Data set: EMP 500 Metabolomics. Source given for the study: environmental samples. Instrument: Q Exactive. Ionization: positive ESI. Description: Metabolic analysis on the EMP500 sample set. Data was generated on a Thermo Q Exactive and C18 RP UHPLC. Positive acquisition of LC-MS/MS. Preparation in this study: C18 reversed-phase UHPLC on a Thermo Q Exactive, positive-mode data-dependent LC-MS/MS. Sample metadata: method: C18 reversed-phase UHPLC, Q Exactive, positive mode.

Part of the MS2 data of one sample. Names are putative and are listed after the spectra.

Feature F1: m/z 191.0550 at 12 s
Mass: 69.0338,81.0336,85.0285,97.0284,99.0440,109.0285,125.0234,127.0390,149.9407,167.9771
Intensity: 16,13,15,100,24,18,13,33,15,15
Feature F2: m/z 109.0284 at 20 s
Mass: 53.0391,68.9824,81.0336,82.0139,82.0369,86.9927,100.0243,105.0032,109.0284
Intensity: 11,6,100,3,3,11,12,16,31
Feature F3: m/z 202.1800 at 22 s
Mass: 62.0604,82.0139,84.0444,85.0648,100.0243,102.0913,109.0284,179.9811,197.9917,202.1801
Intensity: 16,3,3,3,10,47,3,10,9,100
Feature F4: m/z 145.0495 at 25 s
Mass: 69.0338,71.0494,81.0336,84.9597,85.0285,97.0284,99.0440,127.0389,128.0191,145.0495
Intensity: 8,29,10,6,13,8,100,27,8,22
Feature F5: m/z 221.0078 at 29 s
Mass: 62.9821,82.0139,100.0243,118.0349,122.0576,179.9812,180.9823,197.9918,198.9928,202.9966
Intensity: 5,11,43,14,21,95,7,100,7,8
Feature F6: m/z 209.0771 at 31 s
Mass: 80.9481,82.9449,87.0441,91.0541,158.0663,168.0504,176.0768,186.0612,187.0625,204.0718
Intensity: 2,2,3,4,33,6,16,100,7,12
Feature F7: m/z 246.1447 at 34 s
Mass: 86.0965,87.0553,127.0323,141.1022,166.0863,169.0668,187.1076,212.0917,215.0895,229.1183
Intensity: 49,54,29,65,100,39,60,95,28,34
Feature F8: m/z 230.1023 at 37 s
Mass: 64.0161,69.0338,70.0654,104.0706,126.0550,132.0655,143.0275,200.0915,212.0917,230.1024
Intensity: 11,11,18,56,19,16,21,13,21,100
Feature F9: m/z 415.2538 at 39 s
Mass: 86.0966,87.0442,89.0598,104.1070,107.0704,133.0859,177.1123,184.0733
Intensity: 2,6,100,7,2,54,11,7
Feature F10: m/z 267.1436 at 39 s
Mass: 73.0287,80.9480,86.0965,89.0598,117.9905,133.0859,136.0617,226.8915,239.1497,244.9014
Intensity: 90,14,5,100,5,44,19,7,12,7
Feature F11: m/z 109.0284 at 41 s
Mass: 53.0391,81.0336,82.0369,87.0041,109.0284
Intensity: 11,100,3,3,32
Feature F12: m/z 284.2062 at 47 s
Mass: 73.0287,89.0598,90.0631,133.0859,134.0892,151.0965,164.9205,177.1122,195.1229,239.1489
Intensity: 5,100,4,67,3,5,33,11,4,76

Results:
F1 (191.0550): Ion formula C7H11O6+; adduct and structure open.
Fragment ions: 69.0338 = C4H5O+; 81.0336 = C5H5O+; 85.0285 = C4H5O2+; 97.0284 = C5H5O2+ loss of C2H6O4; 99.0440 = C5H7O2+ loss of C2H4O4; 109.0285 = C6H5O2+ loss of CH6O4; 125.0234 = C6H5O3+ loss of CH6O3; 127.0390 = C6H7O3+ loss of CH2O2 + H2O
F2 (109.0284): Ion formula C6H5O2+; adduct and structure open.
Chance of each structure: 1,4-benzoquinone, O=C1C=CC(=O)C=C1 as [M+H]+ (32%); 1,2-Benzoquinone, O=C1C=CC=CC1=O as [M+H]+ (20%); Pyrogallol, Oc1cccc(O)c1O as [M+H-H2O]+ (4%); 5-Hydroxymethyl-2-furancarboxaldehyde, O=Cc1ccc(CO)o1 as [M+H-H2O]+ (3%); not listed (41%)
Fragment ions: 53.0391 = C4H5+ loss of C2O2; 81.0336 = C5H5O+ loss of CO; 109.0284 = C6H5O2+ precursor
F3 (202.1800): Tentative: 4-Hydroxy-1-(2-hydroxyethyl)-2,2,6,6-tetramethylpiperidine (C11H23NO2, [M+H]+), CC1(C)CC(O)CC(C)(C)N1CCO, or a close isomer.
Fragment ions: 62.0604 = C2H8NO+; 85.0648 = C5H9O+; 102.0913 = C5H12NO+; 202.1801 = C11H24NO2+ precursor
F4 (145.0495): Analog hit: Monomethyl glutaric acid | COC(=O)CCCC(=O)O | [M+H-H2O]+ | delta +15.9949 | +O. Ion formula C6H9O4+. Suggests an extra oxygen (hydroxylated or oxidized form). The link is tentative.
Fragment ions: 69.0338 = C4H5O+ loss of C2H4O3; 71.0494 = C4H7O+ loss of C2H2O3; 81.0336 = C5H5O+ loss of CH2O2 + H2O; 85.0285 = C4H5O2+ loss of C2H4O2; 97.0284 = C5H5O2+ loss of CH4O2; 99.0440 = C5H7O2+ loss of CH2O2; 127.0389 = C6H7O3+ loss of H2O; 145.0495 = C6H9O4+ precursor
F5 (221.0078): No annotation.
F6 (209.0771): No annotation.
F7 (246.1447): C10H20N3O4+; most likely C10H19N3O4 as [M+H]+. No structure assigned. Class: Carboxylic acids and derivatives.
Fragment ions: 86.0965 = C5H12N+; 87.0553 = C3H7N2O+; 141.1022 = C7H13N2O+; 166.0863 = C9H12NO2+ loss of CH8N2O2; 187.1076 = C8H15N2O3+ loss of C2H5NO; 229.1183 = C10H17N2O4+ loss of NH3
F8 (230.1023): Ion formula C10H16NO5+; adduct and structure open.
Fragment ions: 69.0338 = C4H5O+; 70.0654 = C4H8N+; 104.0706 = C4H10NO2+; 126.0550 = C6H8NO2+; 132.0655 = C5H10NO3+ loss of C5H6O2; 200.0915 = C9H14NO4+ loss of CH2O; 212.0917 = C10H14NO4+ loss of H2O; 230.1024 = C10H16NO5+ precursor
F9 (415.2538): C18H38O10, [M+H]+: Nonaethylene glycol or an isomer (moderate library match). O(CCOCCOCCOCCO)CCOCCOCCOCCOCCO. Compound class: Organic oxygen compounds > Organooxygen compounds.
Fragment ions: 87.0442 = C4H7O2+; 89.0598 = C4H9O2+; 107.0704 = C4H11O3+; 177.1123 = C8H17O4+
F10 (267.1436): C11H23O7+; most likely C11H22O7 as [M+H]+. No structure assigned. Class: Carboxylic acids and derivatives.
Chance of each structure for C11H22O7 [M+H]+: O=COCCOCCOCCOCCOCCO (in silico) (22%); not listed (78%)
Fragment ions: 73.0287 = C3H5O2+; 89.0598 = C4H9O2+; 239.1497 = C10H23O6+ loss of CO
F11 (109.0284): Ion formula C6H5O2+; adduct and structure open. May be an in-source fragment.
Fragment ions: 53.0391 = C4H5+ loss of C2O2; 81.0336 = C5H5O+ loss of CO; 109.0284 = C6H5O2+ precursor
F12 (284.2062): C12H30NO6+; most likely C12H26O6 as [M+NH4]+. No structure assigned. Class: Organooxygen compounds.
Chance of each structure for C12H26O6 [M+NH4]+: 3,6,9,12,15-Pentaoxaheptadecan-1-ol, CCOCCOCCOCCOCCOCCO (54%); not listed (46%)
Fragment ions: 73.0287 = C3H5O2+; 89.0598 = C4H9O2+; 151.0965 = C6H15O4+; 239.1489 = C10H23O6+ loss of C2H7N
